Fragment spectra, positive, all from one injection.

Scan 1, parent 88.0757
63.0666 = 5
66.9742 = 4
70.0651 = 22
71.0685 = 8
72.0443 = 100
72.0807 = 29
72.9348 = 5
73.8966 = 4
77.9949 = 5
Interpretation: Likely formula C4H9NO ([M+H]+, ion C4H10NO+). Estimated probability 0.99. Observed at 15.1 min.
Possible structures for C4H9NO [M+H]+ (probability): Isobutyramide, CC(C)C(N)=O 17%; Dimethylacetamide, CC(=O)N(C)C 9%; 2-Methyl-2-nitrosopropane, CC(C)(C)N=O 3%; something else 71%
Annotated peaks: 70.0651 C4H8N+ loss of H2O; 72.0443 C3H6NO+ loss of CH4

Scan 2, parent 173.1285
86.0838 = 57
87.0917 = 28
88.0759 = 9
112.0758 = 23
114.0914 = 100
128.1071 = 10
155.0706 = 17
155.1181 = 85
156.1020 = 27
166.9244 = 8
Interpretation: Ion formula C8H17N2O2+; adduct and structure open. Estimated probability 0.93. Observed at 6.1 min.
Annotated peaks: 87.0917 C4H11N2+ loss of C4H6O2; 88.0759 C4H10NO+ loss of C4H7NO; 112.0758 C6H10NO+ loss of C2H7NO; 114.0914 C6H12NO+ loss of C2H5NO; 128.1071 C7H14NO+ loss of CH3NO; 155.1181 C8H15N2O+ loss of H2O; 156.1020 C8H14NO2+ loss of NH3

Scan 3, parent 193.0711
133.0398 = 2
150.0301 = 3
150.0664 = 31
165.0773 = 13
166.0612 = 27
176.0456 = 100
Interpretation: Likely formula C8H8N4O2 ([M+H]+, ion C8H9N4O2+). Estimated probability 0.77. Observed at 7.4 min.
Annotated peaks: 150.0664 C7H8N3O+ loss of HNCO; 165.0773 C7H9N4O+ loss of CO; 166.0612 C7H8N3O2+ loss of HCN; 176.0456 C8H6N3O2+ loss of NH3

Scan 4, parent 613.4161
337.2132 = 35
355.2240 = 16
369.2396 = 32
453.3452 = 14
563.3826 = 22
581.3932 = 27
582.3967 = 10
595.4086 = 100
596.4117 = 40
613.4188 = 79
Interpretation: Likely formula C31H56N4O8 ([M+H]+, ion C31H57N4O8+). Estimated probability 0.97. Observed at 52.3 min.
Possible structures for C31H56N4O8 [M+H]+ (probability): COC(=O)CCCCC(=O)NCCCCCCNC(=O)CCCCC(=O)NCCCCCCNC(=O)CCCCC(=O)O (in silico) 16%; something else 84%
Annotated peaks: 337.2132 C18H29N2O4+; 355.2240 C18H31N2O5+; 369.2396 C19H33N2O5+; 563.3826 C30H51N4O6+ loss of CH6O2; 581.3932 C30H53N4O7+ loss of CH4O; 595.4086 C31H55N4O7+ loss of H2O; 613.4188 C31H57N4O8+ precursor

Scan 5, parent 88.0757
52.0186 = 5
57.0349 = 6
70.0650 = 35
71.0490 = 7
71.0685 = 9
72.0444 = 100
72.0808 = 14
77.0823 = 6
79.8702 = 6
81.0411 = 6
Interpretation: Ion formula C4H10NO+; adduct and structure open. Estimated probability 0.91. Observed at 14.0 min.
Possible structures for C4H9NO [M+H]+ (probability): Dimethylacetamide, CC(=O)N(C)C 14%; Isobutyramide, CC(C)C(N)=O 13%; 1-amino-2-methylcyclopropan-1-ol, CC1CC1(N)O 7%; 2-amino-2-methylcyclopropan-1-ol, CC1(N)CC1O 5%; Butyramide, CCCC(N)=O 3%; something else 58%
Annotated peaks: 70.0650 C4H8N+ loss of H2O; 71.0490 C4H7O+ loss of NH3; 72.0444 C3H6NO+ loss of CH4

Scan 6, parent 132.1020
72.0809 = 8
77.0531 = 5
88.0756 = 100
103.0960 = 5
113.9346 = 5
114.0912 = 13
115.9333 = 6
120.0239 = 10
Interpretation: Likely formula C6H13NO2 ([M+H]+, ion C6H14NO2+). Estimated probability 0.94. Observed at 2.0 min.
Annotated peaks: 72.0809 C4H10N+ loss of C2H4O2; 88.0756 C4H10NO+ loss of C2H4O; 114.0912 C6H12NO+ loss of H2O

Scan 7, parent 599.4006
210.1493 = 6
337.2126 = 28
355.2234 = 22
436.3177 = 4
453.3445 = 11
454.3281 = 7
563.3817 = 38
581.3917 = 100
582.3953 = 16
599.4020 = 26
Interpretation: Likely formula C30H54N4O8 ([M+H]+, ion C30H55N4O8+). Estimated probability 0.98. Observed at 46.6 min.
Possible structures for C30H54N4O8 [M+H]+ (probability): O=C(O)CCCCC(=O)NCCCCCCNC(=O)CCCCC(=O)NCCCCCCNC(=O)CCCCC(=O)O (in silico) 13%; O=C(O)CCCCCNC(=O)CCCCCNC(=O)CCCCCNC(=O)CCCCCNC(=O)CCCCC(=O)O 5%; O=C(O)CCCCCNC(=O)CCCCCNC(=O)CCCCC(=O)NCCCCCC(=O)NCCCCCC(=O)O 3%; something else 79%
Annotated peaks: 210.1493 C12H20NO2+; 337.2126 C18H29N2O4+; 355.2234 C18H31N2O5+; 436.3177 C24H42N3O4+ loss of C6H13NO4; 453.3445 C24H45N4O4+ loss of C6H10O4; 454.3281 C24H44N3O5+ loss of C6H11NO3; 563.3817 C30H51N4O6+ loss of 2 H2O; 581.3917 C30H53N4O7+ loss of H2O; 599.4020 C30H55N4O8+ precursor

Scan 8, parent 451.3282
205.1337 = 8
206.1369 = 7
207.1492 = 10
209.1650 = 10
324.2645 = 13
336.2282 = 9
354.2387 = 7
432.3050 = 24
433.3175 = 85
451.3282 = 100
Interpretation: Likely formula C24H42N4O4 ([M+H]+, ion C24H43N4O4+). Estimated probability 0.70. Observed at 39.4 min.
Possible structures for C24H42N4O4 [M+H]+ (probability): O=C1CCCCC(=O)NCCCCCCNC(=O)CCCCC(=O)NCCCCC=CN1 (in silico) 14%; something else 86%
Annotated peaks: 205.1337 C12H17N2O+; 207.1492 C12H19N2O+; 209.1650 C12H21N2O+; 324.2645 C18H34N3O2+ loss of C6H9NO2; 336.2282 C18H30N3O3+ loss of C6H13NO; 354.2387 C18H32N3O4+ loss of C6H11N; 433.3175 C24H41N4O3+ loss of H2O; 451.3282 C24H43N4O4+ precursor

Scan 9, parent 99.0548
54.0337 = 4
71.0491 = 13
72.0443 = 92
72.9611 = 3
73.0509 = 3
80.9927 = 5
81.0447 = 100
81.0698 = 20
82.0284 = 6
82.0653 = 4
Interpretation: Likely formula C4H6N2O ([M+H]+, ion C4H7N2O+). Estimated probability 1.00. Observed at 3.4 min.
Possible structures for C4H6N2O [M+H]+ (probability): 1H-imidazol-5-ylmethanol, OCc1cnc[nH]1 20%; 4,5-dihydropyrimidin-5-ol, OC1C=NC=NC1 9%; N-(cyanomethyl)acetamide, CC(=O)NCC#N 3%; something else 68%
Annotated peaks: 72.0443 C3H6NO+ loss of HCN; 81.0447 C4H5N2+ loss of H2O; 82.0284 C4H4NO+ loss of NH3

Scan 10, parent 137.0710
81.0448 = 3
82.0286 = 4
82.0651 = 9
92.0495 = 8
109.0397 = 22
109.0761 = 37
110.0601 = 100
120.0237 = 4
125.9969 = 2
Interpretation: Ion formula C7H9N2O+; adduct and structure open. Estimated probability 1.00. Observed at 17.1 min.
Annotated peaks: 82.0651 C5H8N+ loss of C2HNO; 92.0495 C6H6N+ loss of CH3NO; 109.0397 C5H5N2O+ loss of C2H4; 109.0761 C6H9N2+ loss of CO; 110.0601 C6H8NO+ loss of HCN

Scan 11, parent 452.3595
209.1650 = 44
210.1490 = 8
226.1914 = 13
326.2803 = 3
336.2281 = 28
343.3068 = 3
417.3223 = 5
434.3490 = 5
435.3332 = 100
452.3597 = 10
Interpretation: Ion formula probably C24H46N5O3+. Estimated probability 0.82. Observed at 47.6 min.
Annotated peaks: 209.1650 C12H21N2O+; 210.1490 C12H20NO2+; 226.1914 C12H24N3O+; 336.2281 C18H30N3O3+ loss of C6H16N2; 417.3223 C24H41N4O2+ loss of H2O + NH3; 434.3490 C24H44N5O2+ loss of H2O; 435.3332 C24H43N4O3+ loss of NH3; 452.3597 C24H46N5O3+ precursor

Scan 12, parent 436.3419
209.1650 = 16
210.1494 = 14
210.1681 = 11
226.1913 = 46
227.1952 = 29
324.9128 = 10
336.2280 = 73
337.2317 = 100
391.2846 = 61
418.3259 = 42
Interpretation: Not annotated. Observed at 23.5 min.

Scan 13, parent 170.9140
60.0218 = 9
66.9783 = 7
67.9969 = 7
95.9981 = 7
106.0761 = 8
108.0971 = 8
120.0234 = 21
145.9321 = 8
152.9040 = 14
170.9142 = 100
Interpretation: Unknown. Observed at 25.9 min.

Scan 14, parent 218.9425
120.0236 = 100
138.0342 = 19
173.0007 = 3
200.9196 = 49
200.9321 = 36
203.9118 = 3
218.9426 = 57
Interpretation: Unknown. Observed at 8.6 min.

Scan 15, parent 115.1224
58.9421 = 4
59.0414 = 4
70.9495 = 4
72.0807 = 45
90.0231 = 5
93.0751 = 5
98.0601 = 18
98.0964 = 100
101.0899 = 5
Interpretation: Ion formula C6H15N2+; adduct and structure open. Estimated probability 1.00. Observed at 8.3 min.
Annotated peaks: 72.0807 C4H10N+ loss of C2H5N; 98.0964 C6H12N+ loss of NH3

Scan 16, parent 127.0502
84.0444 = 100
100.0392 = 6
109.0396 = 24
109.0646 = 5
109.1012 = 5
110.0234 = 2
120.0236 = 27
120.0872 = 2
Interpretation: Likely formula C5H6N2O2 ([M+H]+, ion C5H7N2O2+). Estimated probability 1.00. Observed at 11.6 min.
Possible structures for C5H6N2O2 [M+H]+ (probability): Thymine, Cc1cnc(O)nc1O 10%; 6-methyl-1H-pyrimidine-2,4-dione, Cc1cc(=O)[nH]c(=O)[nH]1 6%; 8-oxa-2,4-diazabicyclo[5.1.0]oct-5-en-3-one, O=C1NC=CC2OC2N1 4%; something else 80%
Annotated peaks: 84.0444 C4H6NO+ loss of HNCO; 100.0392 C4H6NO2+ loss of HCN; 109.0396 C5H5N2O+ loss of H2O

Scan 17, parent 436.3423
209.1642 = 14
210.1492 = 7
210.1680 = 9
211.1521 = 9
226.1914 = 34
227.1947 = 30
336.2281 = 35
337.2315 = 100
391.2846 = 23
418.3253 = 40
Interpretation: Unassigned. Observed at 24.8 min.

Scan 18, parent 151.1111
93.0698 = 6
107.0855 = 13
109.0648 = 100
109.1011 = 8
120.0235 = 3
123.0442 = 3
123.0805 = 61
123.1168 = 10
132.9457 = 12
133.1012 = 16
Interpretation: Ion formula C10H15O+; adduct and structure open. Estimated probability 0.92. Observed at 3.8 min.
Annotated peaks: 93.0698 C7H9+ loss of C3H6O; 107.0855 C8H11+ loss of C2H4O; 109.0648 C7H9O+ loss of C3H6; 109.1011 C8H13+ loss of C2H2O; 123.0805 C8H11O+ loss of C2H4; 123.1168 C9H15+ loss of CO; 133.1012 C10H13+ loss of H2O

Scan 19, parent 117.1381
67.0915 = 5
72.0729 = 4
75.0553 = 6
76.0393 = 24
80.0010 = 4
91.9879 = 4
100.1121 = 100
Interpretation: Likely formula C6H16N2 ([M+H]+, ion C6H17N2+). Estimated probability 0.96. Observed at 5.6 min.
Possible structures for C6H16N2 [M+H]+ (probability): 1,6-Hexanediamine, NCCCCCCN 26%; something else 74%
Annotated peaks: 100.1121 C6H14N+ loss of NH3

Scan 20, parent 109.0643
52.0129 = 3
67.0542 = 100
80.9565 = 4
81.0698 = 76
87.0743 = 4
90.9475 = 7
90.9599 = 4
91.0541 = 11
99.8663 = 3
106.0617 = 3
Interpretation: Likely formula C7H8O ([M+H]+, ion C7H9O+). Estimated probability 0.95. Observed at 3.4 min.
Possible structures for C7H8O [M+H]+ (probability): 1-cyclopenta-2,4-dien-1-ylethanone, CC(=O)C1C=CC=C1 5%; Benzyl alcohol, OCc1ccccc1 5%; something else 90%
Annotated peaks: 67.0542 C5H7+ loss of C2H2O; 81.0698 C6H9+ loss of CO; 91.0541 C7H7+ loss of H2O

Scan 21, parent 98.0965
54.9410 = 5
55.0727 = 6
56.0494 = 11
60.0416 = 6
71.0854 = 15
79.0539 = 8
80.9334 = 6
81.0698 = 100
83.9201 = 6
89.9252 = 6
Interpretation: Ion formula C6H12N+; adduct and structure open. Another ion of the same compound would help confirm this. Estimated probability 0.93. Observed at 13.2 min.
Annotated peaks: 56.0494 C3H6N+ loss of C3H6; 71.0854 C5H11+ loss of HCN; 81.0698 C6H9+ loss of NH3

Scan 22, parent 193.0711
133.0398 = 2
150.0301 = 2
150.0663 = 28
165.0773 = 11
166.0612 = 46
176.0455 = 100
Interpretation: Likely formula C8H8N4O2 ([M+H]+, ion C8H9N4O2+). Estimated probability 0.77. Observed at 8.0 min.
Annotated peaks: 150.0663 C7H8N3O+ loss of HNCO; 165.0773 C7H9N4O+ loss of CO; 166.0612 C7H8N3O2+ loss of HCN; 176.0455 C8H6N3O2+ loss of NH3

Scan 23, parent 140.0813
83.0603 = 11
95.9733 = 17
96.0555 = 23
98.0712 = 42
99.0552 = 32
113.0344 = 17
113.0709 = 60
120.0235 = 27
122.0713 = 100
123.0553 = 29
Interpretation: Ion formula C6H10N3O+; adduct and structure open. Estimated probability 0.94. Observed at 3.9 min.
Annotated peaks: 83.0603 C4H7N2+ loss of C2H3NO; 96.0555 C4H6N3+ loss of C2H4O; 98.0712 C4H8N3+ loss of C2H2O; 99.0552 C4H7N2O+ loss of C2H3N; 113.0709 C5H9N2O+ loss of HCN; 122.0713 C6H8N3+ loss of H2O; 123.0553 C6H7N2O+ loss of NH3

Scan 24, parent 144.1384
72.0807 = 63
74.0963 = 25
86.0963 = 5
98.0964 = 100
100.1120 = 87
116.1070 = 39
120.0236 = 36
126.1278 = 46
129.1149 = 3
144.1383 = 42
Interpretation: Likely formula C8H17NO ([M+H]+, ion C8H18NO+). Estimated probability 0.90. Observed at 13.3 min.
Possible structures for C8H17NO [M+H]+ (probability): 3-(diethylamino)butan-2-one, CCN(CC)C(C)C(C)=O 13%; something else 87%
Annotated peaks: 72.0807 C4H10N+ loss of C4H8O; 74.0963 C4H12N+ loss of C4H6O; 86.0963 C5H12N+ loss of C3H6O; 98.0964 C6H12N+ loss of C2H6O; 100.1120 C6H14N+ loss of C2H4O; 116.1070 C6H14NO+ loss of C2H4; 126.1278 C8H16N+ loss of H2O; 144.1383 C8H18NO+ precursor

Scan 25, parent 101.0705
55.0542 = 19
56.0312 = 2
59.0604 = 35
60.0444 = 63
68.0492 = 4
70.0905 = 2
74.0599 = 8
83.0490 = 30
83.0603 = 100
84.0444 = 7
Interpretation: Ion formula probably C4H9N2O+. Estimated probability 0.87. Observed at 3.3 min.
Annotated peaks: 59.0604 C2H7N2+ loss of C2H2O; 60.0444 C2H6NO+ loss of C2H3N; 74.0599 C3H8NO+ loss of HCN; 83.0603 C4H7N2+ loss of H2O; 84.0444 C4H6NO+ loss of NH3

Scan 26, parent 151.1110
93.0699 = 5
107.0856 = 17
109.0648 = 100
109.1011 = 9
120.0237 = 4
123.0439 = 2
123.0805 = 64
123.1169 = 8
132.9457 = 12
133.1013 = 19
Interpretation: Ion formula C10H15O+; adduct and structure open. Estimated probability 0.92. Observed at 4.4 min.
Annotated peaks: 93.0699 C7H9+ loss of C3H6O; 107.0856 C8H11+ loss of C2H4O; 109.0648 C7H9O+ loss of C3H6; 109.1011 C8H13+ loss of C2H2O; 123.0805 C8H11O+ loss of C2H4; 123.1169 C9H15+ loss of CO; 133.1013 C10H13+ loss of H2O

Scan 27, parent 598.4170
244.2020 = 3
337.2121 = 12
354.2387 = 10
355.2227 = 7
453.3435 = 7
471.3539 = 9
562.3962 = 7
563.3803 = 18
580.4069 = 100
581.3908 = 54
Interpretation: Likely formula C30H55N5O7 ([M+H]+, ion C30H56N5O7+). Estimated probability 0.92. Observed at 43.0 min.
Annotated peaks: 337.2121 C18H29N2O4+; 354.2387 C18H32N3O4+; 355.2227 C18H31N2O5+; 453.3435 C24H45N4O4+ loss of C6H11NO3; 471.3539 C24H47N4O5+ loss of C6H9NO2; 562.3962 C30H52N5O5+ loss of 2 H2O; 563.3803 C30H51N4O6+ loss of H2O + NH3; 580.4069 C30H54N5O6+ loss of H2O; 581.3908 C30H53N4O7+ loss of NH3

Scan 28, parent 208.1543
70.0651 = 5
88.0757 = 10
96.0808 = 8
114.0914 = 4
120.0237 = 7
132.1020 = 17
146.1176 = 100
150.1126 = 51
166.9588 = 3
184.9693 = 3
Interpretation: Likely formula C9H21NO4 ([M+H]+, ion C9H22NO4+). Estimated probability 0.92. Observed at 13.5 min.
Annotated peaks: 70.0651 C4H8N+ loss of C5H14O4; 88.0757 C4H10NO+ loss of C5H12O3; 96.0808 C6H10N+ loss of C3H12O4; 132.1020 C6H14NO2+ loss of C3H8O2; 146.1176 C7H16NO2+ loss of C2H6O2; 150.1126 C6H16NO3+ loss of C3H6O

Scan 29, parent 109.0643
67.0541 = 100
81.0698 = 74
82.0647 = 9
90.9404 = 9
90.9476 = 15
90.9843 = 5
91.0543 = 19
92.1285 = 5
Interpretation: Likely formula C7H8O ([M+H]+, ion C7H9O+). Estimated probability 0.95. Observed at 3.9 min.
Possible structures for C7H8O [M+H]+ (probability): 1-cyclopenta-2,4-dien-1-ylethanone, CC(=O)C1C=CC=C1 5%; Benzyl alcohol, OCc1ccccc1 5%; something else 90%
Annotated peaks: 67.0541 C5H7+ loss of C2H2O; 81.0698 C6H9+ loss of CO; 91.0543 C7H7+ loss of H2O

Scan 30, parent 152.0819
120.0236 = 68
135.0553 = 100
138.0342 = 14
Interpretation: Likely formula C7H9N3O ([M+H]+, ion C7H10N3O+). Estimated probability 0.98. Observed at 8.6 min.
Possible structures for C7H9N3O [M+H]+ (probability): Phenicarbazide, NC(=O)NNc1ccccc1 26%; 2,6,7,8-tetrahydro-1H-pyrido[4,3-d]pyrimidin-5-one, O=C1NCCC2=C1C=NCN2 3%; something else 71%
Annotated peaks: 135.0553 C7H7N2O+ loss of NH3

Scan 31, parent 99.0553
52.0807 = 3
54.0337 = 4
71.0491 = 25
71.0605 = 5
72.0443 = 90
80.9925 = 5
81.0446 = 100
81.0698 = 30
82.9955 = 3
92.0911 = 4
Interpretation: Likely formula C4H6N2O ([M+H]+, ion C4H7N2O+). Estimated probability 1.00. Observed at 2.9 min.
Possible structures for C4H6N2O [M+H]+ (probability): 1H-imidazol-5-ylmethanol, OCc1cnc[nH]1 20%; 4,5-dihydropyrimidin-5-ol, OC1C=NC=NC1 9%; N-(cyanomethyl)acetamide, CC(=O)NCC#N 3%; something else 68%
Annotated peaks: 71.0605 C3H7N2+ loss of CO; 72.0443 C3H6NO+ loss of HCN; 81.0446 C4H5N2+ loss of H2O

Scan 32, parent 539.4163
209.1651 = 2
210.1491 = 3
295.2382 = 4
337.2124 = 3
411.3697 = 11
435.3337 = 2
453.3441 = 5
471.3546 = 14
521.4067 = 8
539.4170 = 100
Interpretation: Likely formula C29H54N4O5 ([M+H]+, ion C29H55N4O5+). Estimated probability 0.92. Observed at 42.0 min.
Annotated peaks: 209.1651 C12H21N2O+; 210.1491 C12H20NO2+; 295.2382 C17H31N2O2+; 337.2124 C18H29N2O4+; 411.3697 C23H47N4O2+ loss of C6H8O3; 435.3337 C24H43N4O3+ loss of C5H12O2; 453.3441 C24H45N4O4+ loss of C5H10O; 471.3546 C24H47N4O5+ loss of C5H8; 521.4067 C29H53N4O4+ loss of H2O; 539.4170 C29H55N4O5+ precursor

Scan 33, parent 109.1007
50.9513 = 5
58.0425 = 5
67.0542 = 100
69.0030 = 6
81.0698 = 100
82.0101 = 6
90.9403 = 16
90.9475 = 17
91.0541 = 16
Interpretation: Ion formula C8H13+; adduct and structure open. Estimated probability 0.93. Observed at 3.6 min.
Annotated peaks: 67.0542 C5H7+ loss of C3H6; 81.0698 C6H9+ loss of C2H4

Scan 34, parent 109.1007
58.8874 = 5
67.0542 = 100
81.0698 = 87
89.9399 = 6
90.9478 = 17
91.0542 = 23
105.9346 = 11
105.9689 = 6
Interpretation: Ion formula C8H13+; adduct and structure open. Estimated probability 0.93. Observed at 4.2 min.
Annotated peaks: 67.0542 C5H7+ loss of C3H6; 81.0698 C6H9+ loss of C2H4

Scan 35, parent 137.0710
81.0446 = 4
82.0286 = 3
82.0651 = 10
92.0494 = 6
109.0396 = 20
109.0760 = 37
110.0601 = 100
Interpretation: Ion formula C7H9N2O+; adduct and structure open. Estimated probability 1.00. Observed at 17.7 min.
Annotated peaks: 82.0651 C5H8N+ loss of C2HNO; 92.0494 C6H6N+ loss of CH3NO; 109.0396 C5H5N2O+ loss of C2H4; 109.0760 C6H9N2+ loss of CO; 110.0601 C6H8NO+ loss of HCN

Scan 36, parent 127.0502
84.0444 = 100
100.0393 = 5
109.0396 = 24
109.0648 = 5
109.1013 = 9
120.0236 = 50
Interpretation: Likely formula C5H6N2O2 ([M+H]+, ion C5H7N2O2+). Estimated probability 1.00. Observed at 11.1 min.
Possible structures for C5H6N2O2 [M+H]+ (probability): Thymine, Cc1cnc(O)nc1O 10%; 6-methyl-1H-pyrimidine-2,4-dione, Cc1cc(=O)[nH]c(=O)[nH]1 6%; 8-oxa-2,4-diazabicyclo[5.1.0]oct-5-en-3-one, O=C1NC=CC2OC2N1 4%; something else 80%
Annotated peaks: 84.0444 C4H6NO+ loss of HNCO; 100.0393 C4H6NO2+ loss of HCN; 109.0396 C5H5N2O+ loss of H2O

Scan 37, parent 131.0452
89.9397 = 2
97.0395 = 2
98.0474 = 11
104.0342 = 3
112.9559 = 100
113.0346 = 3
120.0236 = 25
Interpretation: Unknown. Observed at 2.8 min.

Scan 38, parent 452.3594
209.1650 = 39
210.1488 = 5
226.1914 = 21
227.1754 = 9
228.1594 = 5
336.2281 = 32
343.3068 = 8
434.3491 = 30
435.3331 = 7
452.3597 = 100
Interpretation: Ion formula probably C24H46N5O3+. Estimated probability 0.85. Observed at 47.0 min.
Annotated peaks: 209.1650 C12H21N2O+; 210.1488 C12H20NO2+; 226.1914 C12H24N3O+; 227.1754 C12H23N2O2+; 228.1594 C12H22NO3+; 336.2281 C18H30N3O3+ loss of C6H16N2; 343.3068 C18H39N4O2+ loss of C6H7NO; 434.3491 C24H44N5O2+ loss of H2O; 435.3331 C24H43N4O3+ loss of NH3; 452.3597 C24H46N5O3+ precursor

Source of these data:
Source given for the study: environmental samples
Acquired on: LTQ Orbitrap Velos Pro
Preparation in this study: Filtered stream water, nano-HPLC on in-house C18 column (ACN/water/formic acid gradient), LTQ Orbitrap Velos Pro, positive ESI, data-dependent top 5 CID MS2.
Material: stream water
Microcosm type: biotic
Time: day 14
Treatment: DBNPA biocide
Health: hydraulic fracturing impacted
Setting: Alex Branch stream
Data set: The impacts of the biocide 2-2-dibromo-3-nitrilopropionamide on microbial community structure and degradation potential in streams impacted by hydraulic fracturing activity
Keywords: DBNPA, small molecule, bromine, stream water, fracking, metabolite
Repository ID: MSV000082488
